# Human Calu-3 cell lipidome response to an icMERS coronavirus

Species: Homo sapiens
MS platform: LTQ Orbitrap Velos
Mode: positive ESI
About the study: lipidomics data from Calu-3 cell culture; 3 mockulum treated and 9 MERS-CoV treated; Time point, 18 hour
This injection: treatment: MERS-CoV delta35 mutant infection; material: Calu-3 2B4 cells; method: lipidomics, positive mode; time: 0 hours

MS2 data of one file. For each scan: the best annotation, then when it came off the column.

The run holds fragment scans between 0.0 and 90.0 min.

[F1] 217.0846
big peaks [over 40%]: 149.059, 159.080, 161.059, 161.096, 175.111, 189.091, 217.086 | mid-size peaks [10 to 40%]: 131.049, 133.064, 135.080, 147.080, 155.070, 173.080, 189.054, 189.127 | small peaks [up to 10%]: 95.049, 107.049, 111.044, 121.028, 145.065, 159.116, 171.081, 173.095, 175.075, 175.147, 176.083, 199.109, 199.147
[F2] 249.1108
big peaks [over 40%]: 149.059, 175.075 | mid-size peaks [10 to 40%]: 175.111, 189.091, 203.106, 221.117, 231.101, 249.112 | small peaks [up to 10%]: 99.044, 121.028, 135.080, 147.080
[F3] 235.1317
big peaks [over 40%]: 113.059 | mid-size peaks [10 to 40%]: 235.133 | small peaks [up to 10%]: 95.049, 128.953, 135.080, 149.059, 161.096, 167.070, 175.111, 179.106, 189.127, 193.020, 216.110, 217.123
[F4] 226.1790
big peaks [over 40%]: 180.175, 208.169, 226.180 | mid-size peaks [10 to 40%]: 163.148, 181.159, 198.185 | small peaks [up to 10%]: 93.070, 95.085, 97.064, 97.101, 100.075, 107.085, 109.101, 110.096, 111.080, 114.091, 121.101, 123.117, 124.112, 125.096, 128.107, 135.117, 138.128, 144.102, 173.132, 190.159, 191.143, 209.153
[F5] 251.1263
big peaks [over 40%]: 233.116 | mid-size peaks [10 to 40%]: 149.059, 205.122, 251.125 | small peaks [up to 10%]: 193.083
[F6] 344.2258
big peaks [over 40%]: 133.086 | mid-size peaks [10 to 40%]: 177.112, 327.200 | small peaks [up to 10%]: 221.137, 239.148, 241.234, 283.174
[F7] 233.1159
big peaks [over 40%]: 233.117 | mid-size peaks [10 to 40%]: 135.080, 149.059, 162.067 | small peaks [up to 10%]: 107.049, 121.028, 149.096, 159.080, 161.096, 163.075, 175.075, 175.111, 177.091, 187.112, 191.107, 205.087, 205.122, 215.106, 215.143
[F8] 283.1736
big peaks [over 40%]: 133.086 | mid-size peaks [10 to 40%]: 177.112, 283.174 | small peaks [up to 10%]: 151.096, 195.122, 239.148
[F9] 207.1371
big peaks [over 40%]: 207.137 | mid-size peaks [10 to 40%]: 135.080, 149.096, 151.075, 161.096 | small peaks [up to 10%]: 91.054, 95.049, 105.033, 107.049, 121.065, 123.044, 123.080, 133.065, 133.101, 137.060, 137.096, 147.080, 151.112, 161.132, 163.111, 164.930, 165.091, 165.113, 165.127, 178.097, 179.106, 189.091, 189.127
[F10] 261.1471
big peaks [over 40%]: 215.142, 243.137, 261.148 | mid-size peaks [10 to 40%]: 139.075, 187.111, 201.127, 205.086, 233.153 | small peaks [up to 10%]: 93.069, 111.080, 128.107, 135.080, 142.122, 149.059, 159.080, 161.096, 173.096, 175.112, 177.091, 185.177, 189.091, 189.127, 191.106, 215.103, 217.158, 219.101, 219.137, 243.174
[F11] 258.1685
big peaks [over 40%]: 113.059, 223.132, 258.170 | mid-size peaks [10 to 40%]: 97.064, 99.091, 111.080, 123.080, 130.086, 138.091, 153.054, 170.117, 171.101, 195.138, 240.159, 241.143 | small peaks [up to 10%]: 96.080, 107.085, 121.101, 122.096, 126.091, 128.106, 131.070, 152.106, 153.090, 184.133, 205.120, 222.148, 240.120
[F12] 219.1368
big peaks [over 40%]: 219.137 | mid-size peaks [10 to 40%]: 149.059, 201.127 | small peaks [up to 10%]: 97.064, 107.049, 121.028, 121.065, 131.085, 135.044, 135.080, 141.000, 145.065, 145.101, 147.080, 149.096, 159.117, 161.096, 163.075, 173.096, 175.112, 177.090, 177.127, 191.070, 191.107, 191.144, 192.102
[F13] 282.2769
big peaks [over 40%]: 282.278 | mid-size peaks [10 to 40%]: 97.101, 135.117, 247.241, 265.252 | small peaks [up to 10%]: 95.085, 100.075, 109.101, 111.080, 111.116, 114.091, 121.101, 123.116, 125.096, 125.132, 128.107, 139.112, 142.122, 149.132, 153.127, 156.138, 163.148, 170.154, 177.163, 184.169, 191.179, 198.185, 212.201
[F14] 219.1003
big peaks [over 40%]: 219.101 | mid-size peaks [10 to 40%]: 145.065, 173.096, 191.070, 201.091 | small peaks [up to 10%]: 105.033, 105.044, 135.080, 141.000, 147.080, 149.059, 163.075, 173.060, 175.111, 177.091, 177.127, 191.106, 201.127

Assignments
F1 (217.0846): The ion is C13H13O3+. (p = 0.97). RT = 6.19 min.
Candidates, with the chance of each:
2-(4-ethoxybenzoyl)cyclopropane-1-carboxylic acid, CCOc1ccc(C(=O)C2CC2C(=O)O)cc1 as [M+H-H2O]+: 0.08
5-(4-ethoxyphenyl)furan-2-carbaldehyde, CCOc1ccc(-c2ccc(C=O)o2)cc1 as [M+H]+: 0.03
something else: 0.89
Peaks:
95.049 C6H7O+
107.049 C7H7O+
111.044 C6H7O2+
121.028 C7H5O2+
131.049 C9H7O+
133.064 C9H9O+
135.080 C9H11O+
145.065 C10H9O+
147.080 C10H11O+
149.059 C9H9O2+
159.080 C11H11O+
161.059 C10H9O2+
161.096 C11H13O+
173.095 C12H13O+
175.075 C11H11O2+
189.054 C11H9O3+
189.091 C12H13O2+
217.086 C13H13O3+ (precursor)
F2 (249.1108): The ion is C14H17O4+. RT = 6.51 min.
Peaks:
99.044 C5H7O2+
121.028 C7H5O2+
135.080 C9H11O+
149.059 C9H9O2+
175.075 C11H11O2+
175.111 C12H15O+
189.091 C12H13O2+
203.106 C13H15O2+
221.117 C13H17O3+
231.101 C14H15O3+
249.112 C14H17O4+ (precursor)
F3 (235.1317): The ion is C14H19O3+. (p = 0.99). RT = 6.90 min.
Peaks:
95.049 C6H7O+
113.059 C6H9O2+
149.059 C9H9O2+
167.070 C9H11O3+
175.111 C12H15O+
189.127 C13H17O+
235.133 C14H19O3+ (precursor)
F4 (226.1790): The ion is C13H24NO2+. RT = 3.30 min.
Peaks:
95.085 C7H11+
97.101 C7H13+
107.085 C8H11+
111.080 C7H11O+
114.091 C6H12NO+
121.101 C9H13+
124.112 C8H14N+
138.128 C9H16N+
163.148 C12H19+
173.132 C13H17+
180.175 C12H22N+
181.159 C12H21O+
190.159 C13H20N+
198.185 C12H24NO+
208.169 C13H22NO+
209.153 C13H21O2+
226.180 C13H24NO2+ (precursor)
F5 (251.1263): Likely formula C14H18O4 ([M+H]+, ion C14H19O4+). Likely class: Organooxygen compounds. (p = 0.98). RT = 4.36 min.
Candidates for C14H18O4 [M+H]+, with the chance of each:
5-(4-ethoxyphenyl)-3-methyl-5-oxopentanoic acid, CCOc1ccc(C(=O)CC(C)CC(=O)O)cc1: 0.22
6-(4-ethoxyphenyl)-6-oxohexanoic acid, CCOc1ccc(C(=O)CCCCC(=O)O)cc1: 0.17
something else: 0.61
Peaks:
149.059 C9H9O2+
205.122 C13H17O2+
233.116 C14H17O3+
251.125 C14H19O4+ (precursor)
F6 (344.2258): C14H30O8, seen as [M+NH4]+; assigned to heptaethylene glycol, OCCOCCOCCOCCOCCOCCOCCO. (p = 0.99). RT = 3.06 min.
Candidates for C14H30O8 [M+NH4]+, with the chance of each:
heptaethylene glycol, OCCOCCOCCOCCOCCOCCOCCO: 0.99
something else: 0.01
Peaks:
133.086 C6H13O3+
177.112 C8H17O4+
239.148 C10H23O6+
283.174 C12H27O7+
327.200 C14H31O8+
F7 (233.1159): The ion is C14H17O3+. RT = 8.52 min.
Peaks:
107.049 C7H7O+
121.028 C7H5O2+
135.080 C9H11O+
149.059 C9H9O2+
149.096 C10H13O+
159.080 C11H11O+
162.067 C10H10O2+•
163.075 C10H11O2+
175.075 C11H11O2+
175.111 C12H15O+
177.091 C11H13O2+
187.112 C13H15O+
205.122 C13H17O2+
215.106 C14H15O2+
233.117 C14H17O3+ (precursor)
F8 (283.1736): C12H26O7, seen as [M+H]+; assigned to Hexaethylene glycol, OCCOCCOCCOCCOCCOCCO. (p = 0.96). RT = 3.15 min.
Candidates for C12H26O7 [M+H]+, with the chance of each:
Hexaethylene glycol, OCCOCCOCCOCCOCCOCCO: 0.96
something else: 0.04
Peaks:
133.086 C6H13O3+
177.112 C8H17O4+
195.122 C8H19O5+
239.148 C10H23O6+
283.174 C12H27O7+ (precursor)
F9 (207.1371): The ion is C13H19O2+. RT = 8.43 min.
Peaks:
91.054 C7H7+
95.049 C6H7O+
105.033 C7H5O+
107.049 C7H7O+
121.065 C8H9O+
123.044 C7H7O2+
123.080 C8H11O+
133.065 C9H9O+
133.101 C10H13+
135.080 C9H11O+
137.060 C8H9O2+
137.096 C9H13O+
147.080 C10H11O+
149.096 C10H13O+
151.075 C9H11O2+
151.112 C10H15O+
161.096 C11H13O+
161.132 C12H17+
163.111 C11H15O+
165.091 C10H13O2+
165.127 C11H17O+
179.106 C11H15O2+
189.127 C13H17O+
207.137 C13H19O2+ (precursor)
F10 (261.1471): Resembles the [M+H-H2O]+ spectrum of parthenolide (C=C1C(=O)OC2C1CCC(C)=CCCC1(C)OC21, m/z 231.1380); the precursor differs by +CH2O. Ion formula C16H21O3+. The formula is firmer than the structure. RT = 9.57 min.
Peaks:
93.069 C7H9+
111.080 C7H11O+
135.080 C9H11O+
149.059 C9H9O2+
159.080 C11H11O+
161.096 C11H13O+
173.096 C12H13O+
175.112 C12H15O+
177.091 C11H13O2+
187.111 C13H15O+
189.091 C12H13O2+
189.127 C13H17O+
191.106 C12H15O2+
201.127 C14H17O+
205.086 C12H13O3+
215.142 C15H19O+
217.158 C15H21O+
219.101 C13H15O3+
219.137 C14H19O2+
233.153 C15H21O2+
243.137 C16H19O2+
261.148 C16H21O3+ (precursor)
F11 (258.1685): The ion is C13H24NO4+. RT = 4.66 min.
Peaks:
97.064 C6H9O+
107.085 C8H11+
111.080 C7H11O+
113.059 C6H9O2+
121.101 C9H13+
123.080 C8H11O+
131.070 C6H11O3+
152.106 C9H14NO+
170.117 C9H16NO2+
171.101 C9H15O3+
184.133 C10H18NO2+
195.138 C12H19O2+
222.148 C13H20NO2+
223.132 C13H19O3+
240.159 C13H22NO3+
241.143 C13H21O4+
258.170 C13H24NO4+ (precursor)
F12 (219.1368): The ion is C14H19O2+. RT = 9.15 min.
Peaks:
97.064 C6H9O+
107.049 C7H7O+
121.028 C7H5O2+
121.065 C8H9O+
131.085 C10H11+
135.044 C8H7O2+
135.080 C9H11O+
145.065 C10H9O+
147.080 C10H11O+
149.059 C9H9O2+
149.096 C10H13O+
161.096 C11H13O+
163.075 C10H11O2+
173.096 C12H13O+
175.112 C12H15O+
177.090 C11H13O2+
177.127 C12H17O+
191.107 C12H15O2+
201.127 C14H17O+
219.137 C14H19O2+ (precursor)
F13 (282.2769): FA 18:1 amide, C18H35NO, [M+H]+ (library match). Double-bond position and branching are not determined. RT = 0.01 min.
Peaks:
95.085 C7H11+
97.101 C7H13+
100.075 C5H10NO+
109.101 C8H13+
111.080 C7H11O+
111.116 C8H15+
114.091 C6H12NO+
121.101 C9H13+
123.116 C9H15+
125.096 C8H13O+
125.132 C9H17+
128.107 C7H14NO+
135.117 C10H15+
139.112 C9H15O+
142.122 C8H16NO+
149.132 C11H17+
153.127 C10H17O+
156.138 C9H18NO+
170.154 C10H20NO+
184.169 C11H22NO+
198.185 C12H24NO+
212.201 C13H26NO+
247.241 C18H31+
265.252 C18H33O+
282.278 C18H36NO+ (precursor)
F14 (219.1003): The ion is C13H15O3+. RT = 6.27 min.
Peaks:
105.033 C7H5O+
135.080 C9H11O+
145.065 C10H9O+
147.080 C10H11O+
149.059 C9H9O2+
163.075 C10H11O2+
173.096 C12H13O+
175.111 C12H15O+
177.091 C11H13O2+
191.070 C11H11O3+
191.106 C12H15O2+
201.091 C13H13O2+
219.101 C13H15O3+ (precursor)
